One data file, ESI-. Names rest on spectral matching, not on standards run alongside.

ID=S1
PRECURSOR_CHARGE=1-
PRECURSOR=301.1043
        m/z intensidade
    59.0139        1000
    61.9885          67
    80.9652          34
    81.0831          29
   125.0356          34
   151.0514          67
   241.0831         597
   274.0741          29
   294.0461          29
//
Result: Ion formula C12H17N2O7-; adduct and structure open. Class: Pyrimidine nucleosides. (p = 1.00). tR 1.8 min. Collision energy 77.
Peak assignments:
m/z 59.0139 C2H3O2-
m/z 151.0514 C7H7N2O2-
m/z 241.0831 C10H13N2O5- (C2H4O2 lost)

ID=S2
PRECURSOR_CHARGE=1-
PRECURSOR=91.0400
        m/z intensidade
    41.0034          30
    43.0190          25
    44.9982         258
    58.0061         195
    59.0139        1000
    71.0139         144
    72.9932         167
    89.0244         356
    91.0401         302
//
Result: Ion formula C3H7O3-; adduct and structure open. Class: Organooxygen compounds. (p = 1.00). tR 2.0 min. Collision energy 77.
Peak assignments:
m/z 44.9982 CHO2- (C2H6O lost)
m/z 59.0139 C2H3O2- (CH4O lost)
m/z 91.0401 C3H7O3- (precursor)

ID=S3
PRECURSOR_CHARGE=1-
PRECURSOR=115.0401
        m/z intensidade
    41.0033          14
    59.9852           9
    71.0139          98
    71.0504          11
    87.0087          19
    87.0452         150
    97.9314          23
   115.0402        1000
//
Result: Ion C5H7O3-, likely [M-H]- of C5H8O3; structure open. (p = 0.91). tR 1.8 min. Collision energy 77.
Peak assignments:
m/z 41.0033 C2HO- (C3H6O2 lost)
m/z 71.0139 C3H3O2- (C2H4O lost)
m/z 71.0504 C4H7O- (CO2 lost)
m/z 87.0087 C3H3O3- (C2H4 lost)
m/z 87.0452 C4H7O2- (CO lost)
m/z 115.0402 C5H7O3- (precursor)

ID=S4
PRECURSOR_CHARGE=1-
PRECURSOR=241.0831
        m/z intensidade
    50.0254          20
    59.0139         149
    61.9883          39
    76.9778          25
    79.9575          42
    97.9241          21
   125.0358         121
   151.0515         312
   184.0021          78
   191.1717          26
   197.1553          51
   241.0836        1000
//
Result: Ion formula C10H13N2O5-; adduct and structure open. (p = 1.00). tR 1.9 min. Collision energy 77.
Peak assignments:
m/z 59.0139 C2H3O2-
m/z 125.0358 C5H5N2O2-
m/z 151.0515 C7H7N2O2- (C3H6O3 lost)
m/z 241.0836 C10H13N2O5- (precursor)

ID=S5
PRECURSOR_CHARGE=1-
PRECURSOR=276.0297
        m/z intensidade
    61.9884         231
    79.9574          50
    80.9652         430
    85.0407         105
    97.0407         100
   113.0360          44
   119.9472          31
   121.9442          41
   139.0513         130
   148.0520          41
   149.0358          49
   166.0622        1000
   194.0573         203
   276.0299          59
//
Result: Ion formula C8H10N3O6S-; adduct and structure open. Class: Carboxylic acids and derivatives. (p = 0.97). tR 1.9 min. Collision energy 77.
Peak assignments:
m/z 80.9652 HO3S-
m/z 85.0407 C3H5N2O-
m/z 97.0407 C4H5N2O-
m/z 113.0360 C4H5N2O2-
m/z 139.0513 C6H7N2O2-
m/z 148.0520 C7H6N3O-
m/z 149.0358 C7H5N2O2-
m/z 166.0622 C7H8N3O2-
m/z 194.0573 C8H8N3O3- (H2O3S lost)
m/z 276.0299 C8H10N3O6S- (precursor)

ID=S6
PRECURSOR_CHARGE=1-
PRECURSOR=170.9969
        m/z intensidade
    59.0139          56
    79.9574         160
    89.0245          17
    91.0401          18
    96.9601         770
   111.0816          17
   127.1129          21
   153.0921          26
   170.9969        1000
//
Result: Ion formula C3H7O6S-; adduct and structure open. (p = 1.00). tR 1.8 min. Collision energy 77.
Peak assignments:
m/z 59.0139 C2H3O2-
m/z 96.9601 HO4S- (C3H6O2 lost)
m/z 170.9969 C3H7O6S- (precursor)

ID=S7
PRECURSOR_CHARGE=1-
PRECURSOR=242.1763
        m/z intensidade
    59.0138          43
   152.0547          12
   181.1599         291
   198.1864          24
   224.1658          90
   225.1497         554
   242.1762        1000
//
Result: Ion C13H24NO3-, likely [M-H]- of C13H25NO3; structure open. (p = 1.00). tR 2.0 min. Collision energy 77.
Peak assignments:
m/z 59.0138 C2H3O2-
m/z 181.1599 C12H21O- (CH3NO2 lost)
m/z 198.1864 C12H24NO- (CO2 lost)
m/z 224.1658 C13H22NO2- (H2O lost)
m/z 225.1497 C13H21O3- (NH3 lost)
m/z 242.1762 C13H24NO3- (precursor)
Structure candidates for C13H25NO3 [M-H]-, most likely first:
13-amino-13-oxotridecanoic acid, NC(=O)CCCCCCCCCCCC(=O)O (in silico) (0.17)
other (0.83)

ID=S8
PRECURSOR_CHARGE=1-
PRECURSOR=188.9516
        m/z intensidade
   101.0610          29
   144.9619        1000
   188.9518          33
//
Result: Ion C7H3Cl2O2-, likely [M-H]- of C7H4Cl2O2; structure open. (p = 0.99). tR 1.8 min. Collision energy 77.
Peak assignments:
m/z 144.9619 C6H3Cl2- (CO2 lost)
m/z 188.9518 C7H3Cl2O2- (precursor)
Structure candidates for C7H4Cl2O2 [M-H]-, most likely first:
2,4-Dichlorobenzoic acid, O=C(O)c1ccc(Cl)cc1Cl (0.41)
3,4-dichlorobenzoic acid, O=C(O)c1ccc(Cl)c(Cl)c1 (0.13)
2,5-dichlorobenzoic acid, O=C(O)c1cc(Cl)ccc1Cl (0.12)
other (0.34)

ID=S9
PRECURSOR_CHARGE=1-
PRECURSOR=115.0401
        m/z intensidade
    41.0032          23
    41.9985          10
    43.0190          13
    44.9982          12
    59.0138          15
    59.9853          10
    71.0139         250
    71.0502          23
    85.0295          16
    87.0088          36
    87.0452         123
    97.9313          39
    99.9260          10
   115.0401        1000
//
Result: Ion C5H7O3-, likely [M-H]- of C5H8O3; structure open. (p = 0.95). tR 1.9 min. Collision energy 77.
Peak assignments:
m/z 41.0032 C2HO- (C3H6O2 lost)
m/z 43.0190 C2H3O- (C3H4O2 lost)
m/z 44.9982 CHO2- (C4H6O lost)
m/z 59.0138 C2H3O2- (C3H4O lost)
m/z 71.0139 C3H3O2- (C2H4O lost)
m/z 71.0502 C4H7O- (CO2 lost)
m/z 85.0295 C4H5O2- (CH2O lost)
m/z 87.0088 C3H3O3- (C2H4 lost)
m/z 87.0452 C4H7O2- (CO lost)
m/z 115.0401 C5H7O3- (precursor)

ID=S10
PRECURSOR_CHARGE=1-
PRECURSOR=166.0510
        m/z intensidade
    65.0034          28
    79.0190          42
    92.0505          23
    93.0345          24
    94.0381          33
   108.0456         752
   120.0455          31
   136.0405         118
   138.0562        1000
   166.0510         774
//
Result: Neutral formula C8H9NO3 ([M-H]-); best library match Pyridoxal, SMILES Cc1ncc(CO)c(C=O)c1O. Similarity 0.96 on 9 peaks. tR 1.8 min. Collision energy 77.
Peak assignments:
m/z 65.0034 C4HO-
m/z 79.0190 C5H3O- (C3H5NO2 lost)
m/z 92.0505 C6H6N- (C2H2O3 lost)
m/z 108.0456 C6H6NO- (C2H2O2 lost)
m/z 120.0455 C7H6NO- (CH2O2 lost)
m/z 136.0405 C7H6NO2- (CH2O lost)
m/z 138.0562 C7H8NO2- (CO lost)
m/z 166.0510 C8H8NO3- (precursor)

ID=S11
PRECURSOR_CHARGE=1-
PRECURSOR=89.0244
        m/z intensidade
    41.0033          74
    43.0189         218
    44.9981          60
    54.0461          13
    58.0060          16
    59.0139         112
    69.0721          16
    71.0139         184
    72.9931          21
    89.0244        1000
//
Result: Ion formula C3H5O3-; adduct and structure open. Class: Organooxygen compounds. Possibly formed in the source. (p = 1.00). tR 1.9 min. Collision energy 77.
Peak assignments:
m/z 41.0033 C2HO- (CH4O2 lost)
m/z 43.0189 C2H3O- (CH2O2 lost)
m/z 44.9981 CHO2- (C2H4O lost)
m/z 59.0139 C2H3O2- (CH2O lost)
m/z 71.0139 C3H3O2- (H2O lost)
m/z 72.9931 C2HO3- (CH4 lost)
m/z 89.0244 C3H5O3- (precursor)

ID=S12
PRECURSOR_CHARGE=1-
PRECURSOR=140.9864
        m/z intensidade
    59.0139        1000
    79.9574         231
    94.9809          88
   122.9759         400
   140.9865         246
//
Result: Ion formula C2H5O5S-; adduct and structure open. (p = 1.00). tR 1.8 min. Collision energy 77.
Peak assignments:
m/z 59.0139 C2H3O2- (H2O3S lost)
m/z 94.9809 CH3O3S- (CH2O2 lost)
m/z 122.9759 C2H3O4S- (H2O lost)
m/z 140.9865 C2H5O5S- (precursor)

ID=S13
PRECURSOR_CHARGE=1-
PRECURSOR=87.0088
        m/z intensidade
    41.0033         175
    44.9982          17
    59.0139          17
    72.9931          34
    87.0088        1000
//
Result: Ion formula C3H3O3-; adduct and structure open. (p = 1.00). tR 1.9 min. Collision energy 77.
Peak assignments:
m/z 41.0033 C2HO- (CH2O2 lost)
m/z 44.9982 CHO2- (C2H2O lost)
m/z 59.0139 C2H3O2- (CO lost)
m/z 72.9931 C2HO3- (CH2 lost)
m/z 87.0088 C3H3O3- (precursor)

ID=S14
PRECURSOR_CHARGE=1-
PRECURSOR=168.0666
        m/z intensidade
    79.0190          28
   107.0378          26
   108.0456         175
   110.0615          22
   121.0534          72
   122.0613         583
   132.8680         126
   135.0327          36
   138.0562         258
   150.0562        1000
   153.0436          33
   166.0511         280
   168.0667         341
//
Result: Neutral formula C8H11NO3 ([M-H]-); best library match pyridoxine, SMILES Cc1ncc(CO)c(CO)c1O. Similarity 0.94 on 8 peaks. tR 2.0 min. Collision energy 77.
Peak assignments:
m/z 108.0456 C6H6NO- (C2H4O2 lost)
m/z 122.0613 C7H8NO- (CH2O2 lost)
m/z 138.0562 C7H8NO2- (CH2O lost)
m/z 150.0562 C8H8NO2- (H2O lost)
m/z 168.0667 C8H10NO3- (precursor)

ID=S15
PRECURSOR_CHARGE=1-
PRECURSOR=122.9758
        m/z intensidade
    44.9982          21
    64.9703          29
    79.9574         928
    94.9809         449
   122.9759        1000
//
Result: Ion C2H3O4S-, likely [M-H]- of C2H4O4S; structure open. (p = 1.00). tR 1.8 min. Collision energy 77.
Peak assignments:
m/z 94.9809 CH3O3S- (CO lost)
m/z 122.9759 C2H3O4S- (precursor)
Structure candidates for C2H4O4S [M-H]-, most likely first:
Sulfoacetaldehyde, O=CCS(=O)(=O)O (0.48)
oxirane-2-sulfonic acid, O=S(=O)(O)C1CO1 (0.04)
other (0.48)

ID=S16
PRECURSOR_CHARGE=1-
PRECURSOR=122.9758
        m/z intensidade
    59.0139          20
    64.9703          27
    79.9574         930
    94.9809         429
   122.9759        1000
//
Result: Ion C2H3O4S-, likely [M-H]- of C2H4O4S; structure open. (p = 1.00). tR 2.0 min. Collision energy 77.
Peak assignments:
m/z 94.9809 CH3O3S- (CO lost)
m/z 122.9759 C2H3O4S- (precursor)
Structure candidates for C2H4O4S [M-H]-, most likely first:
Sulfoacetaldehyde, O=CCS(=O)(=O)O (0.48)
oxirane-2-sulfonic acid, O=S(=O)(O)C1CO1 (0.04)
other (0.48)

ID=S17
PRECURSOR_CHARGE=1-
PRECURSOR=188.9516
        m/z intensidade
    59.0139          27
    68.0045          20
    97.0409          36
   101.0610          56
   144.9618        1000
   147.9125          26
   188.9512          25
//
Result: Ion C7H3Cl2O2-, likely [M-H]- of C7H4Cl2O2; structure open. (p = 0.98). tR 2.0 min. Collision energy 77.
Peak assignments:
m/z 144.9618 C6H3Cl2- (CO2 lost)
m/z 188.9512 C7H3Cl2O2- (precursor)
Structure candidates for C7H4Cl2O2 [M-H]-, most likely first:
2,4-Dichlorobenzoic acid, O=C(O)c1ccc(Cl)cc1Cl (0.21)
2,5-dichlorobenzoic acid, O=C(O)c1cc(Cl)ccc1Cl (0.06)
3,4-dichlorobenzoic acid, O=C(O)c1ccc(Cl)c(Cl)c1 (0.05)
2,6-dichlorobenzoic acid, O=C(O)c1c(Cl)cccc1Cl (0.04)
other (0.64)

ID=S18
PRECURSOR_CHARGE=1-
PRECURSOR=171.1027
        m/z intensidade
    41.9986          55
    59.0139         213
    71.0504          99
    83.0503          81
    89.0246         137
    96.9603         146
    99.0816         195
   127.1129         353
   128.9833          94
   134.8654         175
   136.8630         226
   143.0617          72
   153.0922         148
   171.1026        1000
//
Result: Ion C9H15O3-, likely [M-H]- of C9H16O3; structure open. (p = 0.93). tR 1.9 min. Collision energy 77.
Peak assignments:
m/z 59.0139 C2H3O2-
m/z 71.0504 C4H7O-
m/z 83.0503 C5H7O- (C4H8O2 lost)
m/z 89.0246 C3H5O3- (C6H10 lost)
m/z 99.0816 C6H11O- (C3H4O2 lost)
m/z 127.1129 C8H15O- (CO2 lost)
m/z 153.0922 C9H13O2- (H2O lost)
m/z 171.1026 C9H15O3- (precursor)

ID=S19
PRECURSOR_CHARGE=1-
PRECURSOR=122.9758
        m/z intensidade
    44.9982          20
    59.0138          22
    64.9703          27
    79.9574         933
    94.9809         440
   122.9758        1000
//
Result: Ion C2H3O4S-, likely [M-H]- of C2H4O4S; structure open. (p = 1.00). tR 1.9 min. Collision energy 77.
Peak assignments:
m/z 94.9809 CH3O3S- (CO lost)
m/z 122.9758 C2H3O4S- (precursor)
Structure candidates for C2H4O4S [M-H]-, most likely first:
Sulfoacetaldehyde, O=CCS(=O)(=O)O (0.48)
oxirane-2-sulfonic acid, O=S(=O)(O)C1CO1 (0.04)
other (0.48)

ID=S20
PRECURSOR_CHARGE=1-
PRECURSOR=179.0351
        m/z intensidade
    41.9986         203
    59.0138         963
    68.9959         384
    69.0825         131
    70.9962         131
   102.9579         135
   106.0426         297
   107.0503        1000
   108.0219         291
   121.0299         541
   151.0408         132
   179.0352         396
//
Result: Ion C9H7O4-, likely [M-H]- of C9H8O4; structure open. (p = 0.96). tR 1.9 min. Collision energy 77.
Peak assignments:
m/z 59.0138 C2H3O2-
m/z 106.0426 C7H6O-•
m/z 107.0503 C7H7O- (C2O3 lost)
m/z 108.0219 C6H4O2-•
m/z 121.0299 C7H5O2- (C2H2O2 lost)
m/z 151.0408 C8H7O3- (CO lost)
m/z 179.0352 C9H7O4- (precursor)
Structure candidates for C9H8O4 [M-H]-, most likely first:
4-Hydroxyphenylpyruvate, O=C(O)C(=O)Cc1ccc(O)cc1 (0.16)
2-(2-formyloxyphenyl)acetic acid, O=COc1ccccc1CC(=O)O (0.04)
3-(3-hydroxyphenyl)-2-oxopropanoic acid, O=C(O)C(=O)Cc1cccc(O)c1 (0.03)
other (0.77)

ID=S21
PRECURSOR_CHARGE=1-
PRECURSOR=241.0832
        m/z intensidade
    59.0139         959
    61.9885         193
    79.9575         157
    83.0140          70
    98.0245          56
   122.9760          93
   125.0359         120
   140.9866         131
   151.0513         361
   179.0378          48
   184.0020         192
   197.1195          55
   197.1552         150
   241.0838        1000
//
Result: Ion formula C10H13N2O5-; adduct and structure open. (p = 1.00). tR 1.8 min. Collision energy 77.
Peak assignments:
m/z 59.0139 C2H3O2-
m/z 83.0140 C4H3O2-
m/z 98.0245 C4H4NO2-
m/z 125.0359 C5H5N2O2-
m/z 151.0513 C7H7N2O2- (C3H6O3 lost)
m/z 241.0838 C10H13N2O5- (precursor)

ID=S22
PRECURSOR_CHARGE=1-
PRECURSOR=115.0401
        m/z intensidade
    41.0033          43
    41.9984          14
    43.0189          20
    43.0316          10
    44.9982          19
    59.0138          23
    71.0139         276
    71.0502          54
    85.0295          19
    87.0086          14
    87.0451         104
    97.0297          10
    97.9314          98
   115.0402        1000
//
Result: Ion formula C5H7O3-; adduct and structure open. (p = 0.98). tR 2.0 min. Collision energy 77.
Peak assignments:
m/z 41.0033 C2HO- (C3H6O2 lost)
m/z 43.0189 C2H3O- (C3H4O2 lost)
m/z 44.9982 CHO2- (C4H6O lost)
m/z 59.0138 C2H3O2- (C3H4O lost)
m/z 71.0139 C3H3O2- (C2H4O lost)
m/z 71.0502 C4H7O- (CO2 lost)
m/z 85.0295 C4H5O2- (CH2O lost)
m/z 87.0086 C3H3O3- (C2H4 lost)
m/z 87.0451 C4H7O2- (CO lost)
m/z 115.0402 C5H7O3- (precursor)

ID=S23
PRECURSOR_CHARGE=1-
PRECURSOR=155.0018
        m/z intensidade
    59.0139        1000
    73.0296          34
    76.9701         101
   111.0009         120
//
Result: Best ion formula, uncertain: C3H7O5S-. Another ion of the same compound would help confirm this. (p = 0.65). tR 1.9 min. Collision energy 77.
Peak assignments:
m/z 59.0139 C2H3O2- (CH4O3S lost)
m/z 76.9701 CHO2S- (C2H6O3 lost)

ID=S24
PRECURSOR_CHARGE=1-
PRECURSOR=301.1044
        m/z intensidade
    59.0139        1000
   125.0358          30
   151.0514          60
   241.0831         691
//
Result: Ion formula C12H17N2O7-; adduct and structure open. (p = 1.00). tR 1.9 min. Collision energy 77.
Peak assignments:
m/z 59.0139 C2H3O2-
m/z 151.0514 C7H7N2O2-
m/z 241.0831 C10H13N2O5- (C2H4O2 lost)

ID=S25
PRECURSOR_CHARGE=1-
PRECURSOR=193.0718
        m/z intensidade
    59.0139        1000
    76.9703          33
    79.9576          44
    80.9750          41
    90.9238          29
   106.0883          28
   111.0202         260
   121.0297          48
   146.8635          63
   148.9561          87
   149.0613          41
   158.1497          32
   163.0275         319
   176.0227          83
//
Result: Ion formula C7H13O6-; adduct and structure open. (p = 0.99). tR 1.9 min. Collision energy 77.
Peak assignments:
m/z 59.0139 C2H3O2-
m/z 121.0297 C7H5O2- (H8O4 lost)

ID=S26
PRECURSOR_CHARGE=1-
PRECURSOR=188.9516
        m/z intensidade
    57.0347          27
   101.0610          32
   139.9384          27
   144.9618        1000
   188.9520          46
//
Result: Ion C7H3Cl2O2-, likely [M-H]- of C7H4Cl2O2; structure open. Class: Benzene and substituted derivatives. (p = 0.99). tR 1.9 min. Collision energy 77.
Peak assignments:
m/z 144.9618 C6H3Cl2- (CO2 lost)
m/z 188.9520 C7H3Cl2O2- (precursor)
Structure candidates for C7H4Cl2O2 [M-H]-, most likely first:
2,4-Dichlorobenzoic acid, O=C(O)c1ccc(Cl)cc1Cl (0.41)
3,4-dichlorobenzoic acid, O=C(O)c1ccc(Cl)c(Cl)c1 (0.15)
2,5-dichlorobenzoic acid, O=C(O)c1cc(Cl)ccc1Cl (0.14)
other (0.30)

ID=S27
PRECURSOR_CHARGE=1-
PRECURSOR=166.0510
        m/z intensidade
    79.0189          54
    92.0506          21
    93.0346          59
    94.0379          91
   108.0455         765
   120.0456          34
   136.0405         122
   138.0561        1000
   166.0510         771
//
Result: Neutral formula C8H9NO3 ([M-H]-); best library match Pyridoxal, SMILES Cc1ncc(CO)c(C=O)c1O. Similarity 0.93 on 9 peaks. tR 1.9 min. Collision energy 77.
Peak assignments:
m/z 79.0189 C5H3O- (C3H5NO2 lost)
m/z 92.0506 C6H6N- (C2H2O3 lost)
m/z 108.0455 C6H6NO- (C2H2O2 lost)
m/z 120.0456 C7H6NO- (CH2O2 lost)
m/z 136.0405 C7H6NO2- (CH2O lost)
m/z 138.0561 C7H8NO2- (CO lost)
m/z 166.0510 C8H8NO3- (precursor)

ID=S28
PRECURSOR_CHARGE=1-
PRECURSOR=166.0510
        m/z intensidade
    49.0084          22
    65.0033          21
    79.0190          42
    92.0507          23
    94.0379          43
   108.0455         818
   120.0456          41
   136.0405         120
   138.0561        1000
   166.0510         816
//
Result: Neutral formula C8H9NO3 ([M-H]-); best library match Pyridoxal, SMILES Cc1ncc(CO)c(C=O)c1O. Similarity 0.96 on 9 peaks. tR 1.9 min. Collision energy 77.
Peak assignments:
m/z 65.0033 C4HO-
m/z 79.0190 C5H3O- (C3H5NO2 lost)
m/z 92.0507 C6H6N- (C2H2O3 lost)
m/z 108.0455 C6H6NO- (C2H2O2 lost)
m/z 120.0456 C7H6NO- (CH2O2 lost)
m/z 136.0405 C7H6NO2- (CH2O lost)
m/z 138.0561 C7H8NO2- (CO lost)
m/z 166.0510 C8H8NO3- (precursor)

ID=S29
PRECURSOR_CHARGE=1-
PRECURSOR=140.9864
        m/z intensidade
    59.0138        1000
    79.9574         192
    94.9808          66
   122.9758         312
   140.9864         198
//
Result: Ion formula C2H5O5S-; adduct and structure open. (p = 1.00). tR 1.9 min. Collision energy 77.
Peak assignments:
m/z 59.0138 C2H3O2- (H2O3S lost)
m/z 94.9808 CH3O3S- (CH2O2 lost)
m/z 122.9758 C2H3O4S- (H2O lost)
m/z 140.9864 C2H5O5S- (precursor)

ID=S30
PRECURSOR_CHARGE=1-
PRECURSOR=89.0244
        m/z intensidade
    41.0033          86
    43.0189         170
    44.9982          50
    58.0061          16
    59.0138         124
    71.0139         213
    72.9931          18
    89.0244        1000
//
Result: Ion formula C3H5O3-; adduct and structure open. Possibly formed in the source. (p = 1.00). tR 1.9 min. Collision energy 77.
Peak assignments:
m/z 41.0033 C2HO- (CH4O2 lost)
m/z 43.0189 C2H3O- (CH2O2 lost)
m/z 44.9982 CHO2- (C2H4O lost)
m/z 59.0138 C2H3O2- (CH2O lost)
m/z 71.0139 C3H3O2- (H2O lost)
m/z 72.9931 C2HO3- (CH4 lost)
m/z 89.0244 C3H5O3- (precursor)

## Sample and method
Organism or sample type: Mus musculus
Mass spectrometer: Thermo orbitrap exploris 240
Study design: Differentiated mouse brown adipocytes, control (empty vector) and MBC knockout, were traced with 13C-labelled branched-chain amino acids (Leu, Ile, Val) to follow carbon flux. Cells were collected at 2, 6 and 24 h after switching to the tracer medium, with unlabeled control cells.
Sample: material: differentiated brown adipocytes; genotype: control (empty vector); treatment: unlabeled BCAA; chromatography: HILIC; ACQUITY UPLC BEH Amide (100 × 2.1mm, 1.7um)
Study: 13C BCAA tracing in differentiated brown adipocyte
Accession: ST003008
